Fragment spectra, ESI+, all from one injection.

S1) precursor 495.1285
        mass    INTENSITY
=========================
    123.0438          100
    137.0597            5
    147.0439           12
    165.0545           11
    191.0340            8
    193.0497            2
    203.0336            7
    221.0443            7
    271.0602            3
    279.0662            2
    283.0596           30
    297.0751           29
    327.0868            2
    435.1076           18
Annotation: Likely formula C26H22O10 ([M+H]+, ion C26H23O10+). Estimated probability 0.96. It comes off at 577 s.
Peak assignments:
  435.1076 = C24H19O8+ loss of C2H4O2
  297.0751 = C17H13O5+
  283.0596 = C16H11O5+
  221.0443 = C11H9O5+
  203.0336 = C11H7O4+
  191.0340 = C10H7O4+
  165.0545 = C9H9O3+
  147.0439 = C9H7O2+
  137.0597 = C8H9O2+
  123.0438 = C7H7O2+

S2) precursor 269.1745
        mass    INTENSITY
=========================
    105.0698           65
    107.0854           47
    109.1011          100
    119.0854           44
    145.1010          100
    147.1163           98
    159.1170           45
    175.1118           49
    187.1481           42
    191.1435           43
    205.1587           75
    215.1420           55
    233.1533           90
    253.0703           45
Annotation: Composition C15H25O4+; not identified further. Estimated probability 1.00. It comes off at 578 s.
Peak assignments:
  233.1533 = C15H21O2+ loss of 2 H2O
  215.1420 = C15H19O+ loss of 3 H2O
  205.1587 = C14H21O+ loss of CH2O2 + H2O
  191.1435 = C13H19O+ loss of C2H6O3
  187.1481 = C14H19+ loss of CH6O4
  175.1118 = C12H15O+ loss of C3H10O3
  159.1170 = C12H15+
  147.1163 = C11H15+
  145.1010 = C11H13+
  119.0854 = C9H11+
  109.1011 = C8H13+
  107.0854 = C8H11+
  105.0698 = C8H9+

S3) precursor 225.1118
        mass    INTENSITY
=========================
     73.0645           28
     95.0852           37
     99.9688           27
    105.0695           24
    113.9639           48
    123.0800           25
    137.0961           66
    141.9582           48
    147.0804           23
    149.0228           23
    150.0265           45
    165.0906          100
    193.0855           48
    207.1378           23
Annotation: Composition C12H17O4+; not identified further. Estimated probability 0.99. It comes off at 579 s.
Possible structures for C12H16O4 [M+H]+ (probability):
  CC(=O)OC1CC2C(=O)C(=O)C1(C)C2(C)C, p=0.09
  COC(=O)C12CCC(C)C1C(=O)CC(=O)C2, p=0.04
  CC12CCC(=O)C(OCC=O)C1CCC2=O, p=0.03
  none of these, p=0.84
Peak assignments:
  193.0855 = C11H13O3+ loss of CH4O
  165.0906 = C10H13O2+ loss of C2H4O2
  147.0804 = C10H11O+ loss of C2H6O3
  137.0961 = C9H13O+ loss of C3H4O3
  123.0800 = C8H11O+
  105.0695 = C8H9+
  95.0852 = C7H11+
  73.0645 = C4H9O+

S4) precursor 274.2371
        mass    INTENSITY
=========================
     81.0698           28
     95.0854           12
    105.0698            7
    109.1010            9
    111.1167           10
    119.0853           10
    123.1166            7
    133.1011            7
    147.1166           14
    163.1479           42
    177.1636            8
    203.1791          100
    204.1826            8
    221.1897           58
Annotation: Likely formula C15H28O3 ([M+NH4]+, ion C15H32NO3+). Likely class: Prenol lipids. Estimated probability 0.90. It comes off at 580 s.
Peak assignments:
  221.1897 = C15H25O+ loss of 2 H2O + NH3
  203.1791 = C15H23+ loss of H9NO3
  177.1636 = C13H21+ loss of C2H11NO3
  163.1479 = C12H19+
  147.1166 = C11H15+
  133.1011 = C10H13+
  123.1166 = C9H15+
  119.0853 = C9H11+
  111.1167 = C8H15+
  109.1010 = C8H13+
  105.0698 = C8H9+
  95.0854 = C7H11+
  81.0698 = C6H9+

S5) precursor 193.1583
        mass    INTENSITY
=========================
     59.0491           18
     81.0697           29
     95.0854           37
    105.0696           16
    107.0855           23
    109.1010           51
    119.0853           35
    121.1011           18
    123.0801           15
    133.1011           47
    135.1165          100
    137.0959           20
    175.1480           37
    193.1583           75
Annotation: Composition C13H21O+; not identified further. Estimated probability 1.00. It comes off at 581 s.
Peak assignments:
  193.1583 = C13H21O+ (precursor)
  175.1480 = C13H19+ loss of H2O
  137.0959 = C9H13O+ loss of C4H8
  135.1165 = C10H15+ loss of C3H6O
  133.1011 = C10H13+ loss of C3H8O
  123.0801 = C8H11O+ loss of C5H10
  121.1011 = C9H13+ loss of C4H8O
  119.0853 = C9H11+ loss of C4H10O
  109.1010 = C8H13+ loss of C5H8O
  107.0855 = C8H11+ loss of C5H10O
  105.0696 = C8H9+ loss of C5H12O
  95.0854 = C7H11+ loss of C6H10O
  81.0697 = C6H9+
  59.0491 = C3H7O+

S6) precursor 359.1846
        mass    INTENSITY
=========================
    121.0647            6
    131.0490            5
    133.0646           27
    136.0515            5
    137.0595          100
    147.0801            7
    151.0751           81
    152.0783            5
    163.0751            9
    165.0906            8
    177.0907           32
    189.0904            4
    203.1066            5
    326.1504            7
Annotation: Level 3: related to the [M+H-H2O]+ ion of Secoisolariciresinol, COc1cc(CC(CO)C(CO)Cc2ccc(O)c(OC)c2)ccc1O, with +CH2 (+14.0157 Da). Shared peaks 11, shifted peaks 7. That gives C21H27O5+. Reads as one more CH2 (methylated form or homolog). Treat the relationship as a lead only. It comes off at 582 s.
Peak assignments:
  203.1066 = C13H15O2+
  189.0904 = C12H13O2+
  177.0907 = C11H13O2+
  165.0906 = C10H13O2+
  163.0751 = C10H11O2+
  151.0751 = C9H11O2+
  147.0801 = C10H11O+
  137.0595 = C8H9O2+
  133.0646 = C9H9O+
  131.0490 = C9H7O+
  121.0647 = C8H9O+

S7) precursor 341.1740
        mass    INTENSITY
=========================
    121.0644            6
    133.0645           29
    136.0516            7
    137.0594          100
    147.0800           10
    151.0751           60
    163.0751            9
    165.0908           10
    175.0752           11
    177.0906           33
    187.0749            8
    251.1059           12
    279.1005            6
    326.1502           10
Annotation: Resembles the [M+H-2H2O]+ spectrum of Secoisolariciresinol (COc1cc(CC(CO)C(CO)Cc2ccc(O)c(OC)c2)ccc1O, m/z 327.1591); the precursor differs by +CH2. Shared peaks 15, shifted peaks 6. Ion formula C21H25O4+. The formula is firmer than the structure. It comes off at 582 s.
Peak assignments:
  187.0749 = C12H11O2+
  177.0906 = C11H13O2+
  175.0752 = C11H11O2+
  165.0908 = C10H13O2+
  163.0751 = C10H11O2+
  151.0751 = C9H11O2+
  147.0800 = C10H11O+
  137.0594 = C8H9O2+
  133.0645 = C9H9O+
  121.0644 = C8H9O+

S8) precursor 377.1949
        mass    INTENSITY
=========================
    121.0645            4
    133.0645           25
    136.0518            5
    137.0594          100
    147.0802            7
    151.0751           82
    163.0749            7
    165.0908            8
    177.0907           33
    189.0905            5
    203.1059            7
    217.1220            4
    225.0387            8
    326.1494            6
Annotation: Likely formula C21H28O6 ([M+H]+, ion C21H29O6+). Estimated probability 0.93. It comes off at 583 s.
Peak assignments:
  225.0387 = C10H9O6+
  203.1059 = C13H15O2+
  189.0905 = C12H13O2+
  177.0907 = C11H13O2+
  165.0908 = C10H13O2+
  163.0749 = C10H11O2+
  151.0751 = C9H11O2+
  147.0802 = C10H11O+
  137.0594 = C8H9O2+
  133.0645 = C9H9O+
  121.0645 = C8H9O+

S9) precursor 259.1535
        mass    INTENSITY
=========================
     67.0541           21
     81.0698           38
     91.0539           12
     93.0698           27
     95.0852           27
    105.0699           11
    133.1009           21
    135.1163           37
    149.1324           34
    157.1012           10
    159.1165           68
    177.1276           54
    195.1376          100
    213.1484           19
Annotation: Likely formula C13H22O5 ([M+H]+, ion C13H23O5+). Estimated probability 0.84. It comes off at 583 s.
Peak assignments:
  213.1484 = C12H21O3+ loss of CH2O2
  195.1376 = C12H19O2+ loss of CH2O2 + H2O
  177.1276 = C12H17O+ loss of CH6O4
  159.1165 = C12H15+
  157.1012 = C12H13+
  149.1324 = C11H17+
  135.1163 = C10H15+
  133.1009 = C10H13+
  105.0699 = C8H9+
  95.0852 = C7H11+
  93.0698 = C7H9+
  91.0539 = C7H7+
  81.0698 = C6H9+
  67.0541 = C5H7+

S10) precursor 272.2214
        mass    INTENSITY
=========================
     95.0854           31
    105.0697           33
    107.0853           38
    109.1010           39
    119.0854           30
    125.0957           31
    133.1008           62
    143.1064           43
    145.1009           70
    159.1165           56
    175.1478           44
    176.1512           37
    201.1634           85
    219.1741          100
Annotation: Likely formula C15H26O3 ([M+NH4]+, ion C15H30NO3+). Estimated probability 0.96. It comes off at 587 s.
Peak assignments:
  219.1741 = C15H23O+ loss of 2 H2O + NH3
  201.1634 = C15H21+ loss of H9NO3
  175.1478 = C13H19+ loss of C2H11NO3
  159.1165 = C12H15+
  145.1009 = C11H13+
  143.1064 = C8H15O2+
  133.1008 = C10H13+
  125.0957 = C8H13O+
  119.0854 = C9H11+
  109.1010 = C8H13+
  107.0853 = C8H11+
  105.0697 = C8H9+
  95.0854 = C7H11+

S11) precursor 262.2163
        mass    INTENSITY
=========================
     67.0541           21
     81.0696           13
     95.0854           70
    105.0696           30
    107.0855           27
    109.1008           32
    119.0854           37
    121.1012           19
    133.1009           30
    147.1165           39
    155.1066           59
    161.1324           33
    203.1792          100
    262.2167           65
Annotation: Composition C17H28NO+; not identified further. Estimated probability 0.95. It comes off at 588 s.
Peak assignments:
  262.2167 = C17H28NO+ (precursor)
  203.1792 = C15H23+ loss of C2H5NO
  161.1324 = C12H17+
  147.1165 = C11H15+
  133.1009 = C10H13+
  121.1012 = C9H13+
  119.0854 = C9H11+
  109.1008 = C8H13+
  107.0855 = C8H11+
  105.0696 = C8H9+
  95.0854 = C7H11+
  81.0696 = C6H9+
  67.0541 = C5H7+

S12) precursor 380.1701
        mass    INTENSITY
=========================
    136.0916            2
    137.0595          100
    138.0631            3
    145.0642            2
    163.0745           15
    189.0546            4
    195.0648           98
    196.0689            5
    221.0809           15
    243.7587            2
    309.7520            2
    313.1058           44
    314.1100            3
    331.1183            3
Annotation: Likely formula C19H22O7 ([M+NH4]+, ion C19H26NO7+). Estimated probability 0.99. It comes off at 589 s.
Peak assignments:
  313.1058 = C18H17O5+ loss of CH9NO2
  221.0809 = C12H13O4+
  195.0648 = C10H11O4+
  163.0745 = C10H11O2+
  137.0595 = C8H9O2+

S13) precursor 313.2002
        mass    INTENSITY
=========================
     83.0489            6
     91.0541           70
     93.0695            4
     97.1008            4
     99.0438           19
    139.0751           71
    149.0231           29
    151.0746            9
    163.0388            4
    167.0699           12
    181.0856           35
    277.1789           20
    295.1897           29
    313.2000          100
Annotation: Ion formula probably C17H29O5+. This ion alone may not settle the call. Estimated probability 0.62. It comes off at 589 s.
Peak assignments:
  313.2000 = C17H29O5+ (precursor)
  295.1897 = C17H27O4+ loss of H2O
  277.1789 = C17H25O3+ loss of 2 H2O
  181.0856 = C10H13O3+
  167.0699 = C9H11O3+
  163.0388 = C9H7O3+
  151.0746 = C9H11O2+
  149.0231 = C8H5O3+
  139.0751 = C8H11O2+
  99.0438 = C5H7O2+
  97.1008 = C7H13+
  93.0695 = C7H9+
  91.0541 = C7H7+
  83.0489 = C5H7O+

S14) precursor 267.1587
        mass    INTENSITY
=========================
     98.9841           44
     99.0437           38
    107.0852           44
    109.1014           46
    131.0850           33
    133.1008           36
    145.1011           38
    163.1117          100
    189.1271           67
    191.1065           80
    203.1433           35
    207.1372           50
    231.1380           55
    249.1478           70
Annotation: Composition C15H23O4+; not identified further. Estimated probability 1.00. It comes off at 592 s.
Peak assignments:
  249.1478 = C15H21O3+ loss of H2O
  231.1380 = C15H19O2+ loss of 2 H2O
  207.1372 = C13H19O2+ loss of C2H4O2
  203.1433 = C14H19O+ loss of CH2O2 + H2O
  191.1065 = C12H15O2+ loss of C3H8O2
  189.1271 = C13H17O+ loss of C2H6O3
  163.1117 = C11H15O+
  145.1011 = C11H13+
  133.1008 = C10H13+
  131.0850 = C10H11+
  109.1014 = C8H13+
  107.0852 = C8H11+
  99.0437 = C5H7O2+

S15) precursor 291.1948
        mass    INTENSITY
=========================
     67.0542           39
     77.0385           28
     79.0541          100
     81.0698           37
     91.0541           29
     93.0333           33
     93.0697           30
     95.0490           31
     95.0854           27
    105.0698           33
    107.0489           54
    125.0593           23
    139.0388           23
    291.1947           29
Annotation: Composition C18H27O3+; not identified further. Estimated probability 1.00. It comes off at 592 s.
Peak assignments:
  291.1947 = C18H27O3+ (precursor)
  139.0388 = C7H7O3+
  125.0593 = C7H9O2+
  107.0489 = C7H7O+
  105.0698 = C8H9+
  95.0854 = C7H11+
  95.0490 = C6H7O+
  93.0697 = C7H9+
  93.0333 = C6H5O+
  91.0541 = C7H7+
  81.0698 = C6H9+
  79.0541 = C6H7+
  77.0385 = C6H5+
  67.0542 = C5H7+

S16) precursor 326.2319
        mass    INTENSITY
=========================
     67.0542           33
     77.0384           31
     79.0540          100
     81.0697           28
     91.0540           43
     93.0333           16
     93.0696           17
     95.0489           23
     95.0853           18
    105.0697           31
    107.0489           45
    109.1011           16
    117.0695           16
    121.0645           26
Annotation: Likely formula C18H28O4 ([M+NH4]+, ion C18H32NO4+). Estimated probability 0.92. It comes off at 593 s.
Peak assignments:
  121.0645 = C8H9O+
  117.0695 = C9H9+
  109.1011 = C8H13+
  107.0489 = C7H7O+
  105.0697 = C8H9+
  95.0853 = C7H11+
  95.0489 = C6H7O+
  93.0696 = C7H9+
  93.0333 = C6H5O+
  91.0540 = C7H7+
  81.0697 = C6H9+
  79.0540 = C6H7+
  77.0384 = C6H5+
  67.0542 = C5H7+

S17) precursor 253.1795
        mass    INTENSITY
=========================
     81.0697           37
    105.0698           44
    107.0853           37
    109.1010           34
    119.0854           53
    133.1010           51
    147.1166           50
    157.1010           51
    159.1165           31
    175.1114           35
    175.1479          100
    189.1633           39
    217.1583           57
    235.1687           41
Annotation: Likely formula C15H24O3 ([M+H]+, ion C15H25O3+). Estimated probability 0.92. It comes off at 594 s.
Peak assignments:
  235.1687 = C15H23O2+ loss of H2O
  217.1583 = C15H21O+ loss of 2 H2O
  189.1633 = C14H21+ loss of CH2O2 + H2O
  175.1479 = C13H19+ loss of C2H6O3
  175.1114 = C12H15O+ loss of C3H10O2
  159.1165 = C12H15+ loss of C3H10O3
  157.1010 = C12H13+ loss of C3H12O3
  147.1166 = C11H15+
  133.1010 = C10H13+
  119.0854 = C9H11+
  109.1010 = C8H13+
  107.0853 = C8H11+
  105.0698 = C8H9+
  81.0697 = C6H9+

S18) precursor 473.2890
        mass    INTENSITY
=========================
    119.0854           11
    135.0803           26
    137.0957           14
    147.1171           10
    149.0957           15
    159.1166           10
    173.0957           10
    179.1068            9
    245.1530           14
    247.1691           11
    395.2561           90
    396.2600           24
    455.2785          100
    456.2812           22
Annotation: Composition C28H41O6+; not identified further. Estimated probability 0.99. It comes off at 595 s.
Peak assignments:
  455.2785 = C28H39O5+ loss of H2O
  395.2561 = C26H35O3+ loss of C2H6O3
  247.1691 = C16H23O2+
  245.1530 = C16H21O2+
  179.1068 = C11H15O2+
  173.0957 = C12H13O+
  159.1166 = C12H15+
  149.0957 = C10H13O+
  147.1171 = C11H15+
  137.0957 = C9H13O+
  135.0803 = C9H11O+
  119.0854 = C9H11+

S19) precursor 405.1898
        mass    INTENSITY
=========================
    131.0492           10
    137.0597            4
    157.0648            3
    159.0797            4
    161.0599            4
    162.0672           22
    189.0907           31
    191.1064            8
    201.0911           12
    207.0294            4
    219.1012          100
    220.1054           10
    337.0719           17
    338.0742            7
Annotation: Likely formula C22H28O7 ([M+H]+, ion C22H29O7+). Estimated probability 0.98. It comes off at 595 s.
Peak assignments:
  219.1012 = C13H15O3+
  201.0911 = C13H13O2+
  191.1064 = C12H15O2+
  189.0907 = C12H13O2+
  162.0672 = C10H10O2+•
  137.0597 = C8H9O2+
  131.0492 = C9H7O+

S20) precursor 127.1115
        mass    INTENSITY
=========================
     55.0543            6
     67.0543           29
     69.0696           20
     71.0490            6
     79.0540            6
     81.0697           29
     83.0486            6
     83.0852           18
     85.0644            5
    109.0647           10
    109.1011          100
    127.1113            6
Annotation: Composition C8H15O+; not identified further. Estimated probability 1.00. It comes off at 595 s.
Peak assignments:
  127.1113 = C8H15O+ (precursor)
  109.1011 = C8H13+ loss of H2O
  85.0644 = C5H9O+ loss of C3H6
  83.0852 = C6H11+ loss of C2H4O
  83.0486 = C5H7O+ loss of C3H8
  81.0697 = C6H9+ loss of C2H6O
  79.0540 = C6H7+ loss of C2H8O
  71.0490 = C4H7O+ loss of C4H8
  69.0696 = C5H9+ loss of C3H6O
  67.0543 = C5H7+ loss of C3H8O
  55.0543 = C4H7+ loss of C4H8O

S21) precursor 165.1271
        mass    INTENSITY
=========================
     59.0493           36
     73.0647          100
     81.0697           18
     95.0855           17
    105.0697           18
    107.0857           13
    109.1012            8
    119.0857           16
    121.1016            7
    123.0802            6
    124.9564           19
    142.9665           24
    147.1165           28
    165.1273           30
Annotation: Composition C11H17O+; not identified further. Estimated probability 1.00. It comes off at 597 s.
Peak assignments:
  165.1273 = C11H17O+ (precursor)
  147.1165 = C11H15+ loss of H2O
  123.0802 = C8H11O+ loss of C3H6
  121.1016 = C9H13+ loss of C2H4O
  119.0857 = C9H11+ loss of C2H6O
  109.1012 = C8H13+ loss of C3H4O
  107.0857 = C8H11+ loss of C3H6O
  105.0697 = C8H9+ loss of C3H8O
  95.0855 = C7H11+ loss of C4H6O
  81.0697 = C6H9+ loss of C5H8O
  73.0647 = C4H9O+ loss of C7H8
  59.0493 = C3H7O+

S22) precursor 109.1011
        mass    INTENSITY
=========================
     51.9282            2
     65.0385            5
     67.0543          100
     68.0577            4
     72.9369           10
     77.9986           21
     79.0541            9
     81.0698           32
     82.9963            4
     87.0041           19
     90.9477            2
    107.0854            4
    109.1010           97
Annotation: Composition C8H13+; not identified further. Estimated probability 1.00. It comes off at 599 s.
Peak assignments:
  109.1010 = C8H13+ (precursor)
  81.0698 = C6H9+ loss of C2H4
  79.0541 = C6H7+ loss of C2H6
  67.0543 = C5H7+ loss of C3H6
  65.0385 = C5H5+ loss of C3H8

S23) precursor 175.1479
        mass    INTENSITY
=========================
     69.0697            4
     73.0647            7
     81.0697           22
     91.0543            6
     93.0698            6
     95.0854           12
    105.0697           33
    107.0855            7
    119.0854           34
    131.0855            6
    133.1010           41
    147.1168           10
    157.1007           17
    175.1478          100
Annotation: Composition C13H19+; not identified further. Estimated probability 1.00. It comes off at 600 s.
Possible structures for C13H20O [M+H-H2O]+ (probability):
  2,5,5-trimethyl-1,3,6,7-tetrahydronaphthalen-2-ol, CC1(O)CC=C2C(=CCCC2(C)C)C1, p=0.12
  CC1=CC2=CC(O)CC(C)(C)C2CC1 (in silico), p=0.03
  none of these, p=0.85
Peak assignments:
  175.1478 = C13H19+ (precursor)
  147.1168 = C11H15+ loss of C2H4
  133.1010 = C10H13+ loss of C3H6
  131.0855 = C10H11+ loss of C3H8
  119.0854 = C9H11+ loss of C4H8
  107.0855 = C8H11+ loss of C5H8
  105.0697 = C8H9+ loss of C5H10
  95.0854 = C7H11+ loss of C6H8
  93.0698 = C7H9+ loss of C6H10
  91.0543 = C7H7+ loss of C6H12
  81.0697 = C6H9+ loss of C7H10
  69.0697 = C5H9+

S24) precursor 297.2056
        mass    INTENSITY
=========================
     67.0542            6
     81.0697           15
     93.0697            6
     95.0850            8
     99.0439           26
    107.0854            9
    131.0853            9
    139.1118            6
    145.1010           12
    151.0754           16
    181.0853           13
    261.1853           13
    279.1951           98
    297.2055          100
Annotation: Composition C17H29O4+; not identified further. Estimated probability 0.96. It comes off at 601 s.
Peak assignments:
  297.2055 = C17H29O4+ (precursor)
  279.1951 = C17H27O3+ loss of H2O
  261.1853 = C17H25O2+ loss of 2 H2O
  181.0853 = C10H13O3+
  151.0754 = C9H11O2+
  145.1010 = C11H13+
  139.1118 = C9H15O+
  131.0853 = C10H11+
  107.0854 = C8H11+
  99.0439 = C5H7O2+
  95.0850 = C7H11+
  93.0697 = C7H9+
  81.0697 = C6H9+
  67.0542 = C5H7+

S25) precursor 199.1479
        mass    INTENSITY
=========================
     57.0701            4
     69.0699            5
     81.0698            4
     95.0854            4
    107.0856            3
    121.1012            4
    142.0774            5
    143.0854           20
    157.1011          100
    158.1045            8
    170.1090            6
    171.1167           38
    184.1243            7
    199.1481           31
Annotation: Composition C15H19+; not identified further. Estimated probability 1.00. It comes off at 602 s.
Peak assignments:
  199.1481 = C15H19+ (precursor)
  171.1167 = C13H15+ loss of C2H4
  157.1011 = C12H13+ loss of C3H6
  143.0854 = C11H11+ loss of C4H8
  121.1012 = C9H13+ loss of C6H6
  95.0854 = C7H11+
  69.0699 = C5H9+

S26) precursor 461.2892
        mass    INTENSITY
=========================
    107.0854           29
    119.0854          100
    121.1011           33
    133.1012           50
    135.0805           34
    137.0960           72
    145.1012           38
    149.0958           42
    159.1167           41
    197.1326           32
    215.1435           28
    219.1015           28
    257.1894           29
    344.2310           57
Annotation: Composition C27H41O6+; not identified further. Estimated probability 0.98. It comes off at 603 s.
Peak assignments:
  257.1894 = C18H25O+
  219.1015 = C13H15O3+
  215.1435 = C15H19O+
  197.1326 = C15H17+
  159.1167 = C12H15+
  149.0958 = C10H13O+
  145.1012 = C11H13+
  137.0960 = C9H13O+
  135.0805 = C9H11O+
  133.1012 = C10H13+
  121.1011 = C9H13+
  119.0854 = C9H11+
  107.0854 = C8H11+

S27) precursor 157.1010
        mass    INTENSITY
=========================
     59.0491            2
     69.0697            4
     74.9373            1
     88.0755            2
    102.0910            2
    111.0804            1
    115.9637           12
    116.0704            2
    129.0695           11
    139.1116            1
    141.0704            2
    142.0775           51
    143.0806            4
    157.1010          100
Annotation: Composition C12H13+; not identified further. Possibly formed in the source. Estimated probability 0.94. It comes off at 603 s.
Peak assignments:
  157.1010 = C12H13+ (precursor)
  142.0775 = C11H10+•
  129.0695 = C10H9+ loss of C2H4
  69.0697 = C5H9+ loss of C7H4

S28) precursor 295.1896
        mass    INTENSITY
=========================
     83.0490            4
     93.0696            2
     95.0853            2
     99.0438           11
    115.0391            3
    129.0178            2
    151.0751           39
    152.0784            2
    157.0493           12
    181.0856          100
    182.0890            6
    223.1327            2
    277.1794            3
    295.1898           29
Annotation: Likely formula C17H26O4 ([M+H]+, ion C17H27O4+). Estimated probability 0.97. It comes off at 604 s.
Peak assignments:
  295.1898 = C17H27O4+ (precursor)
  181.0856 = C10H13O3+
  157.0493 = C7H9O4+
  151.0751 = C9H11O2+
  99.0438 = C5H7O2+
  83.0490 = C5H7O+

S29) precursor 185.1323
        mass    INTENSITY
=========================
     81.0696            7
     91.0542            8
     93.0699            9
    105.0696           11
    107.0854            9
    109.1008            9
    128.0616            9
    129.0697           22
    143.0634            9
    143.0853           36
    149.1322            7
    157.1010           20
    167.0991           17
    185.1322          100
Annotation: Composition C14H17+; not identified further. Estimated probability 1.00. It comes off at 604 s.
Peak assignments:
  185.1322 = C14H17+ (precursor)
  157.1010 = C12H13+ loss of C2H4
  143.0853 = C11H11+ loss of C3H6
  129.0697 = C10H9+ loss of C4H8
  128.0616 = C10H8+•
  109.1008 = C8H13+ loss of C6H4
  107.0854 = C8H11+ loss of C6H6
  105.0696 = C8H9+ loss of C6H8
  93.0699 = C7H9+ loss of C7H8
  91.0542 = C7H7+ loss of C7H10
  81.0696 = C6H9+

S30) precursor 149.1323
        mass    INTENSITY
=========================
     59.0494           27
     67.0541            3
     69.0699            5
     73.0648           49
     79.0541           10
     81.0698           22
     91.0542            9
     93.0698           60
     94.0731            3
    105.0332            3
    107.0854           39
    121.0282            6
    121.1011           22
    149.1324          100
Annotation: Composition C11H17+; not identified further. Estimated probability 1.00. It comes off at 605 s.
Peak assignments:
  149.1324 = C11H17+ (precursor)
  121.1011 = C9H13+ loss of C2H4
  107.0854 = C8H11+ loss of C3H6
  93.0698 = C7H9+ loss of C4H8
  91.0542 = C7H7+ loss of C4H10
  81.0698 = C6H9+ loss of C5H8
  79.0541 = C6H7+ loss of C5H10
  69.0699 = C5H9+ loss of C6H8
  67.0541 = C5H7+ loss of C6H10

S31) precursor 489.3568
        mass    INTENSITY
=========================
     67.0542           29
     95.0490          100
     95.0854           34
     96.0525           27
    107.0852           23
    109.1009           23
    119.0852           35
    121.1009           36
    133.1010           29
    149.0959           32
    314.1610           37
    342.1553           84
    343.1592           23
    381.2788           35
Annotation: Composition C30H49O5+; not identified further. Estimated probability 0.98. It comes off at 606 s.
Peak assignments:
  149.0959 = C10H13O+
  133.1010 = C10H13+
  121.1009 = C9H13+
  119.0852 = C9H11+
  109.1009 = C8H13+
  107.0852 = C8H11+
  95.0854 = C7H11+
  95.0490 = C6H7O+
  67.0542 = C5H7+

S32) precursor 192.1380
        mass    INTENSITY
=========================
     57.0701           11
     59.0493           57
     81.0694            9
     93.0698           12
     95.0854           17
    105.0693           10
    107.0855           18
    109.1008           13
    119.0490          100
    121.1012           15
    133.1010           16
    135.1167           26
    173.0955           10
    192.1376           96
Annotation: Composition C12H18NO+; not identified further. Estimated probability 1.00. It comes off at 606 s.
Peak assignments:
  192.1376 = C12H18NO+ (precursor)
  135.1167 = C10H15+ loss of C2H3NO
  133.1010 = C10H13+ loss of C2H5NO
  121.1012 = C9H13+ loss of C3H5NO
  119.0490 = C8H7O+ loss of C4H11N
  109.1008 = C8H13+ loss of C4H5NO
  107.0855 = C8H11+ loss of C4H7NO
  105.0693 = C8H9+ loss of C4H9NO
  95.0854 = C7H11+ loss of C5H7NO
  93.0698 = C7H9+ loss of C5H9NO
  81.0694 = C6H9+
  59.0493 = C3H7O+
  57.0701 = C4H9+

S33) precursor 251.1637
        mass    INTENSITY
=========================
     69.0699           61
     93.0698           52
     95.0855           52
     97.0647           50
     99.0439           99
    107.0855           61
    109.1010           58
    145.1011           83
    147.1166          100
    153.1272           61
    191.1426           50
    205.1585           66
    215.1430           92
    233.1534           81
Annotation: Likely formula C15H22O3 ([M+H]+, ion C15H23O3+). Estimated probability 0.84. It comes off at 607 s.
Peak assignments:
  233.1534 = C15H21O2+ loss of H2O
  215.1430 = C15H19O+ loss of 2 H2O
  205.1585 = C14H21O+ loss of CH2O2
  191.1426 = C13H19O+ loss of C2H4O2
  153.1272 = C10H17O+ loss of C5H6O2
  147.1166 = C11H15+
  145.1011 = C11H13+
  109.1010 = C8H13+
  107.0855 = C8H11+
  99.0439 = C5H7O2+
  97.0647 = C6H9O+
  95.0855 = C7H11+
  93.0698 = C7H9+
  69.0699 = C5H9+

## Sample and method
The study covers: Aspergillaceae sp., Meruliaceae sp.
Instrument: Q Exactive Plus
Extract: 50/50 methanol/water
Material: unwetted wood shavings
Project: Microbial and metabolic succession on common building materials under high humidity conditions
